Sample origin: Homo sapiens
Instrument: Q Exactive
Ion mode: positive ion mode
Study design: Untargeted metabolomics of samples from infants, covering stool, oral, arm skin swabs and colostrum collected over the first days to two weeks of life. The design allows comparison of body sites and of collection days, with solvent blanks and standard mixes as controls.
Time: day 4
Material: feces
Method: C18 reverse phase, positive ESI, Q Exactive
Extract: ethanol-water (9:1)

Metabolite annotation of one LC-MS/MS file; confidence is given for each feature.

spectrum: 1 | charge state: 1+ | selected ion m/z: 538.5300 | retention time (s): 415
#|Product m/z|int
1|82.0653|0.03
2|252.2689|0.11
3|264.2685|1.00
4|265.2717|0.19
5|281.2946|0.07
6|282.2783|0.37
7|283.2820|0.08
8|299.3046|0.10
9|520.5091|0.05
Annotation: No annotation.

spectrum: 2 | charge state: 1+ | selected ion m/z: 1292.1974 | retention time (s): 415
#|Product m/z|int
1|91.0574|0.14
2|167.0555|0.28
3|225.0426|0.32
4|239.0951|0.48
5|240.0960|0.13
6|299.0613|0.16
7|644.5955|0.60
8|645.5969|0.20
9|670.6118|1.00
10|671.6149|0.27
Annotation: Unknown.

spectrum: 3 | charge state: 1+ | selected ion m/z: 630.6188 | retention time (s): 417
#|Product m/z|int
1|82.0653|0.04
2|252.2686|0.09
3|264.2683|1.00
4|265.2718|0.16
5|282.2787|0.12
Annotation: ceramide; Cer 18:1;O2/24:1; C42H81NO3; [M+H-H2O]+.
Annotated peaks: 282.2787 C18H36NO+; 264.2683 C18H34N+; 252.2686 C17H34N+
